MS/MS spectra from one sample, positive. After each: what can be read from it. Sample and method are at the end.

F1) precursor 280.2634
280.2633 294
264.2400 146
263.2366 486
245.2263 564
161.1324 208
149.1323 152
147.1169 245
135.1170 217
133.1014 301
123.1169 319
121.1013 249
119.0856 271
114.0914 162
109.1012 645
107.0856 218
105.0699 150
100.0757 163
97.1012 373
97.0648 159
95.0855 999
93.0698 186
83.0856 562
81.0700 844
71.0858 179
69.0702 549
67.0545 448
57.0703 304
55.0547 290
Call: Ion formula C18H34NO+; adduct and structure open. Class: Fatty Acyls. Confidence 1.00. RT 5.1 min.
Peak assignments: 55.0547 = C4H7+ | 57.0703 = C4H9+ | 67.0545 = C5H7+ | 69.0702 = C5H9+ | 71.0858 = C5H11+ | 81.0700 = C6H9+ (loss of C12H25NO) | 83.0856 = C6H11+ (loss of C12H23NO) | 93.0698 = C7H9+ (loss of C11H25NO) | 95.0855 = C7H11+ (loss of C11H23NO) | 97.0648 = C6H9O+ (loss of C12H25N) | 97.1012 = C7H13+ (loss of C11H21NO) | 100.0757 = C5H10NO+ (loss of C13H24) | 105.0699 = C8H9+ (loss of C10H25NO) | 107.0856 = C8H11+ (loss of C10H23NO) | 109.1012 = C8H13+ (loss of C10H21NO) | 114.0914 = C6H12NO+ (loss of C12H22) | 119.0856 = C9H11+ (loss of C9H23NO) | 121.1013 = C9H13+ (loss of C9H21NO) | 123.1169 = C9H15+ (loss of C9H19NO) | 133.1014 = C10H13+ (loss of C8H21NO) | 135.1170 = C10H15+ (loss of C8H19NO) | 147.1169 = C11H15+ (loss of C7H19NO) | 149.1323 = C11H17+ (loss of C7H17NO) | 245.2263 = C18H29+ (loss of H2O + NH3) | 263.2366 = C18H31O+ (loss of NH3) | 280.2633 = C18H34NO+ precursor

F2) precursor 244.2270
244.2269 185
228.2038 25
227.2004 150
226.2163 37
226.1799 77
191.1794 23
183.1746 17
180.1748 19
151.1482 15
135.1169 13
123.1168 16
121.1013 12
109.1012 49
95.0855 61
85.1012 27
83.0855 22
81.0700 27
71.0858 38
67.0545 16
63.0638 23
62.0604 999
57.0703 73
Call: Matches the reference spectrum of N-lauroylethanolamine. Formula C14H29NO2, ion [M+H]+, structure CCCCCCCCCCCC(=O)NCCO. The spectrum does not place double bonds or branches. Compound class: Organic nitrogen compounds / Organonitrogen compounds. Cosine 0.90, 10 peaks. RT 4.9 min.
Peak assignments: 57.0703 = C4H9+ (loss of C10H21NO2) | 62.0604 = C2H8NO+ (loss of C12H22O) | 67.0545 = C5H7+ (loss of C9H23NO2) | 71.0858 = C5H11+ (loss of C9H19NO2) | 81.0700 = C6H9+ (loss of C8H21NO2) | 95.0855 = C7H11+ (loss of C7H19NO2) | 109.1012 = C8H13+ (loss of C6H17NO2) | 183.1746 = C12H23O+ (loss of C2H7NO) | 226.2163 = C14H28NO+ (loss of H2O) | 227.2004 = C14H27O2+ (loss of NH3) | 244.2269 = C14H30NO2+ precursor

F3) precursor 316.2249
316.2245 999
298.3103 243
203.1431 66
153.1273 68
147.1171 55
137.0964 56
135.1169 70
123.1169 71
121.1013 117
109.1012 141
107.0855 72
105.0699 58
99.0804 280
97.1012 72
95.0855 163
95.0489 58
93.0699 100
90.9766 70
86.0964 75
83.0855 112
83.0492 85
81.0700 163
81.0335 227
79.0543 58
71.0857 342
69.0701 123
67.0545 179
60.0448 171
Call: Ion formula C18H31NNaO2+; adduct and structure open. Another ion of the same compound would help confirm this. Confidence 0.95. RT 5.1 min.
Peak assignments: 60.0448 = C2H6NO+ | 67.0545 = C5H7+ | 69.0701 = C5H9+ | 71.0857 = C5H11+ | 79.0543 = C6H7+ | 81.0335 = C5H5O+ | 81.0700 = C6H9+ | 83.0492 = C5H7O+ | 83.0855 = C6H11+ | 86.0964 = C5H12N+ | 93.0699 = C7H9+ | 95.0489 = C6H7O+ | 95.0855 = C7H11+ | 97.1012 = C7H13+ | 99.0804 = C6H11O+ | 105.0699 = C8H9+ | 107.0855 = C8H11+ | 109.1012 = C8H13+ | 121.1013 = C9H13+ (loss of C9H18NNaO2) | 123.1169 = C9H15+ (loss of C9H16NNaO2) | 135.1169 = C10H15+ (loss of C8H16NNaO2) | 137.0964 = C9H13O+ (loss of C9H18NNaO) | 147.1171 = C11H15+ (loss of C7H16NNaO2) | 153.1273 = C10H17O+ (loss of C8H14NNaO) | 203.1431 = C14H19O+ (loss of C4H12NNaO) | 316.2245 = C18H31NNaO2+ precursor

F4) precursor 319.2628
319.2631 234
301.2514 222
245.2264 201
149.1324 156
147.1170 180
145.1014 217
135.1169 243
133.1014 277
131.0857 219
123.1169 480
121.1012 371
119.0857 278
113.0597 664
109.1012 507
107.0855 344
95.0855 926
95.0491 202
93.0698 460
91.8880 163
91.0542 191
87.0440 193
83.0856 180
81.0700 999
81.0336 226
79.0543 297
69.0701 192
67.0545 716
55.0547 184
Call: Ion formula C21H35O2+; adduct and structure open. Confidence 1.00. RT 5.0 min.
Peak assignments: 55.0547 = C4H7+ | 67.0545 = C5H7+ | 69.0701 = C5H9+ | 79.0543 = C6H7+ | 81.0336 = C5H5O+ | 81.0700 = C6H9+ | 83.0856 = C6H11+ | 87.0440 = C4H7O2+ | 91.0542 = C7H7+ | 93.0698 = C7H9+ | 95.0491 = C6H7O+ | 95.0855 = C7H11+ | 107.0855 = C8H11+ | 109.1012 = C8H13+ | 113.0597 = C6H9O2+ | 119.0857 = C9H11+ | 121.1012 = C9H13+ (loss of C12H22O2) | 123.1169 = C9H15+ (loss of C12H20O2) | 131.0857 = C10H11+ (loss of C11H24O2) | 133.1014 = C10H13+ (loss of C11H22O2) | 135.1169 = C10H15+ (loss of C11H20O2) | 145.1014 = C11H13+ (loss of C10H22O2) | 147.1170 = C11H15+ (loss of C10H20O2) | 149.1324 = C11H17+ (loss of C10H18O2) | 245.2264 = C18H29+ (loss of C3H6O2) | 319.2631 = C21H35O2+ precursor

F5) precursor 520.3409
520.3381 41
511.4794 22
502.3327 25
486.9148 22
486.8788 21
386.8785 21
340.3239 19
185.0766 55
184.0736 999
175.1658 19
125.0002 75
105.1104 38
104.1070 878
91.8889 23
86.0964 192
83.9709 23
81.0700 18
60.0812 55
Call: [M+H]+ of LPC 18:2, C26H50NO7P (rule-based lipid annotation). RT 5.1 min.
Peak assignments: 60.0812 = C3H10N+ | 86.0964 = C5H12N+ | 104.1070 = C5H14NO+ | 125.0002 = C2H6O4P+ | 184.0736 = C5H15NO4P+ | 520.3381 = C26H51NO7P+ precursor

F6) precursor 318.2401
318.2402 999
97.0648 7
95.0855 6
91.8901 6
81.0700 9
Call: Ion formula C18H33NNaO2+; adduct and structure open. Another ion of the same compound would help confirm this. Confidence 0.98. RT 5.3 min.
Peak assignments: 81.0700 = C6H9+ | 95.0855 = C7H11+ | 97.0648 = C6H9O+ | 318.2402 = C18H33NNaO2+ precursor

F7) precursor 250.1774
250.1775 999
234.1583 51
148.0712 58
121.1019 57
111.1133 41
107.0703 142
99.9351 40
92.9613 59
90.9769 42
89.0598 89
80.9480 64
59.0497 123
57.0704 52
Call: Ion formula C13H25NNaO2+; adduct and structure open. Another ion of the same compound would help confirm this. Confidence 0.95. RT 5.0 min.
Peak assignments: 57.0704 = C4H9+ (loss of C9H16NNaO2) | 59.0497 = C3H7O+ (loss of C10H18NNaO) | 121.1019 = C9H13+ (loss of C4H12NNaO2) | 250.1775 = C13H25NNaO2+ precursor

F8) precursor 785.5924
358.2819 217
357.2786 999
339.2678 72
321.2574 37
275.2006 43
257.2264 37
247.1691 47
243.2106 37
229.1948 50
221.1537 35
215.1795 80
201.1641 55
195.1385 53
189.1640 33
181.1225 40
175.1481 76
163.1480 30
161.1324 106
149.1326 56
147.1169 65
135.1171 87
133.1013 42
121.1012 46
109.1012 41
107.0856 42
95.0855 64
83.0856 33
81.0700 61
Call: Ion formula C48H81O8+; adduct and structure open. Class: Steroids and steroid derivatives. Confidence 1.00. RT 4.9 min.
Peak assignments: 81.0700 = C6H9+ | 95.0855 = C7H11+ | 107.0856 = C8H11+ | 109.1012 = C8H13+ | 121.1012 = C9H13+ | 133.1013 = C10H13+ | 135.1171 = C10H15+ | 147.1169 = C11H15+ | 149.1326 = C11H17+ | 161.1324 = C12H17+ | 175.1481 = C13H19+ | 195.1385 = C12H19O2+ | 201.1641 = C15H21+ | 215.1795 = C16H23+ | 229.1948 = C17H25+ | 247.1691 = C16H23O2+ | 275.2006 = C18H27O2+ | 339.2678 = C24H35O+ | 357.2786 = C24H37O2+
Ranked candidates for C24H40O4 [2M+H]+: Deoxycholic acid, CC(CCC(=O)O)C1CCC2C3CCC4CC(O)CCC4(C)C3CC(O)C12C (30%) | ChenoDeoxyCholic acid, CC(CCC(=O)O)C1CCC2C3C(O)CC4CC(O)CCC4(C)C3CCC12C (13%) | Hyodeoxycholic acid, CC(CCC(=O)O)C1CCC2C3CC(O)C4CC(O)CCC4(C)C3CCC12C (5%) | CC(CCC(=O)O)C1CCC2C3CCC4CC(O)CCC4(C)C3C(O)CC12C (4%) | 1beta,3alpha-Dihydroxy-5beta-cholan-24-oic Acid, CC(CCC(=O)O)C1CCC2C3CCC4CC(O)CC(O)C4(C)C3CCC12C (3%) | not listed (45%)

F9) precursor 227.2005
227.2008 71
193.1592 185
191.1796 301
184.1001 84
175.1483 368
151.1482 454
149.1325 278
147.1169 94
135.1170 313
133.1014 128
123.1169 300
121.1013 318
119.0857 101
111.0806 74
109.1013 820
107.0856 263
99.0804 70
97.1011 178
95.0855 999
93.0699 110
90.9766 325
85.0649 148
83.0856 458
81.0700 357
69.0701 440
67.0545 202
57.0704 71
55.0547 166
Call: Ion C14H27O2+, likely [M+H]+ of C14H26O2; structure open. Confidence 0.96. RT 4.9 min.
Peak assignments: 55.0547 = C4H7+ (loss of C10H20O2) | 57.0704 = C4H9+ (loss of C10H18O2) | 67.0545 = C5H7+ (loss of C9H20O2) | 69.0701 = C5H9+ (loss of C9H18O2) | 81.0700 = C6H9+ (loss of C8H18O2) | 83.0856 = C6H11+ (loss of C8H16O2) | 85.0649 = C5H9O+ (loss of C9H18O) | 93.0699 = C7H9+ (loss of C7H18O2) | 95.0855 = C7H11+ (loss of C7H16O2) | 97.1011 = C7H13+ (loss of C7H14O2) | 99.0804 = C6H11O+ (loss of C8H16O) | 107.0856 = C8H11+ (loss of C6H16O2) | 109.1013 = C8H13+ (loss of C6H14O2) | 111.0806 = C7H11O+ (loss of C7H16O) | 119.0857 = C9H11+ (loss of C5H16O2) | 121.1013 = C9H13+ (loss of C5H14O2) | 123.1169 = C9H15+ (loss of C5H12O2) | 147.1169 = C11H15+ (loss of C3H12O2) | 149.1325 = C11H17+ (loss of C3H10O2) | 151.1482 = C11H19+ (loss of C3H8O2) | 175.1483 = C13H19+ (loss of CH8O2) | 191.1796 = C14H23+ (loss of 2 H2O) | 193.1592 = C13H21O+ (loss of CH6O) | 227.2008 = C14H27O2+ precursor

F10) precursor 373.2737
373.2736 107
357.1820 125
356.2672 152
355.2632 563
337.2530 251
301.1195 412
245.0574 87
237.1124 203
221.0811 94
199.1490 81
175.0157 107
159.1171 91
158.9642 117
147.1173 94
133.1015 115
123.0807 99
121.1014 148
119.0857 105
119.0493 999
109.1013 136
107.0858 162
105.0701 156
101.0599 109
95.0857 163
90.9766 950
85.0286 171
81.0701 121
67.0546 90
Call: Ion formula C24H37O3+; adduct and structure open. Confidence 0.99. RT 5.1 min.
Peak assignments: 67.0546 = C5H7+ | 81.0701 = C6H9+ | 85.0286 = C4H5O2+ | 95.0857 = C7H11+ | 101.0599 = C5H9O2+ | 105.0701 = C8H9+ | 107.0858 = C8H11+ | 109.1013 = C8H13+ | 119.0493 = C8H7O+ | 119.0857 = C9H11+ | 121.1014 = C9H13+ | 123.0807 = C8H11O+ | 133.1015 = C10H13+ | 147.1173 = C11H15+ | 159.1171 = C12H15+ | 199.1490 = C15H19+ (loss of C9H18O3) | 337.2530 = C24H33O+ (loss of 2 H2O) | 355.2632 = C24H35O2+ (loss of H2O) | 373.2736 = C24H37O3+ precursor

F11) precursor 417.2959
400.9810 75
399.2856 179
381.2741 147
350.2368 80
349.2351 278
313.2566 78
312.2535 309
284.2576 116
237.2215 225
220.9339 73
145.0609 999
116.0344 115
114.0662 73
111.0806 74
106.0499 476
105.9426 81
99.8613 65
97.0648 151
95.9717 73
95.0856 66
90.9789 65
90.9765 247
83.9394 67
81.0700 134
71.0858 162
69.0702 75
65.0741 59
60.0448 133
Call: Ion C21H41N2O6+, likely [M+H]+ of C21H40N2O6; structure open. Class: Carboxylic acids and derivatives. Confidence 0.94. RT 5.2 min.
Peak assignments: 60.0448 = C2H6NO+ | 69.0702 = C5H9+ | 71.0858 = C5H11+ | 81.0700 = C6H9+ | 95.0856 = C7H11+ | 97.0648 = C6H9O+ | 106.0499 = C3H8NO3+ | 111.0806 = C7H11O+ | 116.0344 = C4H6NO3+ | 145.0609 = C5H9N2O3+ | 237.2215 = C16H29O+ (loss of C5H12N2O5) | 284.2576 = C17H34NO2+ (loss of C4H7NO4) | 312.2535 = C18H34NO3+ (loss of C3H7NO3) | 381.2741 = C21H37N2O4+ (loss of 2 H2O) | 399.2856 = C21H39N2O5+ (loss of H2O)
Ranked candidates for C21H40N2O6 [M+H]+: CCCCCCCCCCCCCC(O)CC(=O)NCC(=O)NC(CO)C(=O)O (in silico) (13%) | CC(C)CCCCCCCCCCC(O)CC(=O)NCC(=O)NC(CO)C(=O)O (in silico) (5%) | not listed (82%)

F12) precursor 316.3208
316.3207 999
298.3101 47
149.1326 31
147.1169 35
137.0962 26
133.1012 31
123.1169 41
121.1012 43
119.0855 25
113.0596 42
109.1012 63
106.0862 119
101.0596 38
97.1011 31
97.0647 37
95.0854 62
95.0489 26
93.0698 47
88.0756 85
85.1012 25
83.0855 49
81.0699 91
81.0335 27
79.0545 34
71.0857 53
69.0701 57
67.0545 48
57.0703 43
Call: Ion formula probably C19H42NO2+. Confidence 0.84. RT 4.9 min.
Peak assignments: 57.0703 = C4H9+ | 67.0545 = C5H7+ | 69.0701 = C5H9+ | 71.0857 = C5H11+ | 79.0545 = C6H7+ | 81.0699 = C6H9+ | 83.0855 = C6H11+ | 85.1012 = C6H13+ | 88.0756 = C4H10NO+ | 93.0698 = C7H9+ | 95.0854 = C7H11+ | 97.0647 = C6H9O+ | 97.1011 = C7H13+ | 101.0596 = C5H9O2+ | 106.0862 = C4H12NO2+ | 109.1012 = C8H13+ | 121.1012 = C9H13+ (loss of C10H29NO2) | 123.1169 = C9H15+ (loss of C10H27NO2) | 149.1326 = C11H17+ (loss of C8H25NO2) | 298.3101 = C19H40NO+ (loss of H2O) | 316.3207 = C19H42NO2+ precursor

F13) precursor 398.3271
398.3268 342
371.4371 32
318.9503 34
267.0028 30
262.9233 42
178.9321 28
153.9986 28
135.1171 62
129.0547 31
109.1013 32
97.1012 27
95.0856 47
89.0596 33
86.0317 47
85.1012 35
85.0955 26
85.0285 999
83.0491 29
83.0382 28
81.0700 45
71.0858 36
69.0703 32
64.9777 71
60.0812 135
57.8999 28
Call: Ion formula C23H44NO4+; adduct and structure open. Class: Fatty Acyls. Confidence 0.98. RT 5.0 min.
Peak assignments: 60.0812 = C3H10N+ | 81.0700 = C6H9+ | 85.0285 = C4H5O2+ | 95.0856 = C7H11+ | 135.1171 = C10H15+ | 398.3268 = C23H44NO4+ precursor

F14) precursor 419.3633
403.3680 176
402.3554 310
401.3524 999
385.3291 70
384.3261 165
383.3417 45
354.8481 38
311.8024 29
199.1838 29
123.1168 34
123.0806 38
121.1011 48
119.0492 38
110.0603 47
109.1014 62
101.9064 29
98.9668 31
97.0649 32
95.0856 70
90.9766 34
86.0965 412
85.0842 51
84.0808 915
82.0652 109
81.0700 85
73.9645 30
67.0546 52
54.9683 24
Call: Ion formula C26H47N2O2+; adduct and structure open. Confidence 0.99. RT 5.0 min.
Peak assignments: 67.0546 = C5H7+ | 81.0700 = C6H9+ | 82.0652 = C5H8N+ | 84.0808 = C5H10N+ | 86.0965 = C5H12N+ | 95.0856 = C7H11+ | 109.1014 = C8H13+ | 110.0603 = C6H8NO+ | 121.1011 = C9H13+ | 383.3417 = C26H43N2+ (loss of 2 H2O) | 384.3261 = C26H42NO+ (loss of H2O + NH3) | 401.3524 = C26H45N2O+ (loss of H2O)

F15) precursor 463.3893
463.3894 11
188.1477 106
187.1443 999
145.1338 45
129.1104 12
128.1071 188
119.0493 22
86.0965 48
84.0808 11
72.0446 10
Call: Best formula C28H50N2O3 as [M+H]+; not identified further. RT 4.9 min.
Peak assignments: 86.0965 = C5H12N+ | 128.1071 = C7H14NO+ | 145.1338 = C7H17N2O+ | 187.1443 = C9H19N2O2+ | 463.3894 = C28H51N2O3+ precursor

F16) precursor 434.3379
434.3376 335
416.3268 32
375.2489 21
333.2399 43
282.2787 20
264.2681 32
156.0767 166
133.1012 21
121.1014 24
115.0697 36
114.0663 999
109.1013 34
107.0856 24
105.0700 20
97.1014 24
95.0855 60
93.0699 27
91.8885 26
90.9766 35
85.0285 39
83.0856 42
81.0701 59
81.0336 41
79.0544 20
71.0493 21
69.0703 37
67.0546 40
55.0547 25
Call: Level 4: C25H43N3O3 | [M+H]+. RT 5.1 min.
Peak assignments: 81.0336 = C5H5O+ | 81.0701 = C6H9+ | 83.0856 = C6H11+ | 95.0855 = C7H11+ | 114.0663 = C4H8N3O+ | 156.0767 = C6H10N3O2+ | 434.3376 = C25H44N3O3+ precursor

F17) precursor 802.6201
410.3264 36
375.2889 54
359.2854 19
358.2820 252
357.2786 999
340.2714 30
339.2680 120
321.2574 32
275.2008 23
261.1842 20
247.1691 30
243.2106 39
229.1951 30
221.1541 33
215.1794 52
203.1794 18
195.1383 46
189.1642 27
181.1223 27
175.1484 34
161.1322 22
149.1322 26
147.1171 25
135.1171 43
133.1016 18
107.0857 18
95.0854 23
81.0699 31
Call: Ion formula C48H84NO8+; adduct and structure open. Another ion of the same compound would help confirm this. Confidence 0.95. RT 4.9 min.
Peak assignments: 135.1171 = C10H15+ | 195.1383 = C12H19O2+ | 215.1794 = C16H23+ | 339.2680 = C24H35O+ | 357.2786 = C24H37O2+ | 375.2889 = C24H39O3+

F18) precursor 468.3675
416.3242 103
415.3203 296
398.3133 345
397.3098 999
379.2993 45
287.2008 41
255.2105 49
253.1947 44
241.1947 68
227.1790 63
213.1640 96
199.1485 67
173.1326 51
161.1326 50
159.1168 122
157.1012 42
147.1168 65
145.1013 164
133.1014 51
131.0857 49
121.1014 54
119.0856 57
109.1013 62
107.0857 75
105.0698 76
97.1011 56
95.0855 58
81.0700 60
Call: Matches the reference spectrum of trihydroxycholestanoic acid. Formula C27H46O5, ion [M+NH4]+, structure CC12C(O)CC3C(C(O)CC4CC(O)CCC43C)C1CCC2C(C)CCCC(C)C(=O)O. Class: Lipids and lipid-like molecules / Steroids and steroid derivatives. RT 5.0 min.
Peak assignments: 81.0700 = C6H9+ | 95.0855 = C7H11+ | 97.1011 = C7H13+ | 105.0698 = C8H9+ | 107.0857 = C8H11+ | 109.1013 = C8H13+ | 119.0856 = C9H11+ | 121.1014 = C9H13+ | 131.0857 = C10H11+ | 133.1014 = C10H13+ | 145.1013 = C11H13+ | 147.1168 = C11H15+ | 157.1012 = C12H13+ | 159.1168 = C12H15+ | 161.1326 = C12H17+ | 173.1326 = C13H17+ | 199.1485 = C15H19+ | 213.1640 = C16H21+ | 227.1790 = C17H23+ | 241.1947 = C18H25+ | 253.1947 = C19H25+ | 255.2105 = C19H27+ | 379.2993 = C27H39O+ (loss of H11NO4) | 397.3098 = C27H41O2+ (loss of H9NO3) | 415.3203 = C27H43O3+ (loss of 2 H2O + NH3)

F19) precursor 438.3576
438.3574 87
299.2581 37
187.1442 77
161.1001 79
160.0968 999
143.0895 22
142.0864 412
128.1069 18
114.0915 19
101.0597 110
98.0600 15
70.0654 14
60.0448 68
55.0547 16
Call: Ion C26H48NO4+, likely [M+H]+ of C26H47NO4; structure open. Confidence 0.73. RT 5.1 min.
Peak assignments: 60.0448 = C2H6NO+ | 101.0597 = C5H9O2+ | 142.0864 = C7H12NO2+ | 160.0968 = C7H14NO3+ | 438.3574 = C26H48NO4+ precursor

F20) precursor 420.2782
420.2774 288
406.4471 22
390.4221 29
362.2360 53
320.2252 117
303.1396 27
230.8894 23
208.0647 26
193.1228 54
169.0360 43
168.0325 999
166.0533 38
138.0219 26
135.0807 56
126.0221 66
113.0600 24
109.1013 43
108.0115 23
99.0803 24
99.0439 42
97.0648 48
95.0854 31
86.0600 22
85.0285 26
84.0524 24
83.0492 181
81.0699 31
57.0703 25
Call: Ion formula C21H42NO5S+; adduct and structure open. Confidence 0.92. RT 4.8 min.
Peak assignments: 83.0492 = C5H7O+ | 97.0648 = C6H9O+ | 99.0439 = C5H7O2+ | 109.1013 = C8H13+ | 126.0221 = C2H8NO3S+ | 135.0807 = C9H11O+ | 168.0325 = C4H10NO4S+ | 193.1228 = C12H17O2+ | 320.2252 = C16H34NO3S+ (loss of C5H8O2) | 362.2360 = C18H36NO4S+ (loss of C3H6O) | 420.2774 = C21H42NO5S+ precursor

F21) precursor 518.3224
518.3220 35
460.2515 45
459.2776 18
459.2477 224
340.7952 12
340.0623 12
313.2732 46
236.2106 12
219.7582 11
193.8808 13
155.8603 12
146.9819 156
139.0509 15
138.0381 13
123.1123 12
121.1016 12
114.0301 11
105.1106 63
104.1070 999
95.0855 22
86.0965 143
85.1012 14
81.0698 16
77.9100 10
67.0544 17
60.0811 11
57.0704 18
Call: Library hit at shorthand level: LPC 16:0 | C24H50NO7P | [M+Na]+. Class: lysophosphatidylcholine. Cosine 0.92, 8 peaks. RT 5.3 min.
Peak assignments: 57.0704 = C4H9+ | 60.0811 = C3H10N+ | 86.0965 = C5H12N+ | 95.0855 = C7H11+ | 104.1070 = C5H14NO+ | 146.9819 = C2H5NaO4P+ | 313.2732 = C19H37O3+ | 459.2477 = C21H41NaO7P+ (loss of C3H9N) | 518.3220 = C24H50NNaO7P+ precursor

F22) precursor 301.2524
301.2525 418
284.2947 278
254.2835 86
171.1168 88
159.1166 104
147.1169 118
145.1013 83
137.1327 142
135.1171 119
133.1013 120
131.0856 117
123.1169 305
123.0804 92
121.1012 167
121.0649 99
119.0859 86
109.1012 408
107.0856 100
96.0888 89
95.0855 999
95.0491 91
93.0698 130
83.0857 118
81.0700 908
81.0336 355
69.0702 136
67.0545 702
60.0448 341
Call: Ion formula C21H33O+; adduct and structure open. Confidence 0.99. RT 5.0 min.
Peak assignments: 67.0545 = C5H7+ | 69.0702 = C5H9+ | 81.0336 = C5H5O+ | 81.0700 = C6H9+ | 83.0857 = C6H11+ | 93.0698 = C7H9+ | 95.0491 = C6H7O+ | 95.0855 = C7H11+ | 107.0856 = C8H11+ (loss of C13H22O) | 109.1012 = C8H13+ (loss of C13H20O) | 119.0859 = C9H11+ (loss of C12H22O) | 121.0649 = C8H9O+ (loss of C13H24) | 121.1012 = C9H13+ (loss of C12H20O) | 123.0804 = C8H11O+ (loss of C13H22) | 123.1169 = C9H15+ (loss of C12H18O) | 131.0856 = C10H11+ (loss of C11H22O) | 133.1013 = C10H13+ (loss of C11H20O) | 135.1171 = C10H15+ (loss of C11H18O) | 137.1327 = C10H17+ (loss of C11H16O) | 145.1013 = C11H13+ (loss of C10H20O) | 147.1169 = C11H15+ (loss of C10H18O) | 159.1166 = C12H15+ (loss of C9H18O) | 171.1168 = C13H15+ (loss of C8H18O) | 301.2525 = C21H33O+ precursor

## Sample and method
Organism: Homo sapiens
Mass spectrometer: Q Exactive
Study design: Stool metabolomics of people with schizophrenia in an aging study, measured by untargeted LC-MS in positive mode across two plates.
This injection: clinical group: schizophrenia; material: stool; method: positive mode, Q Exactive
Title: Schizophrenia and aging study
Keywords: Metabolomics, Stool, LC/MS
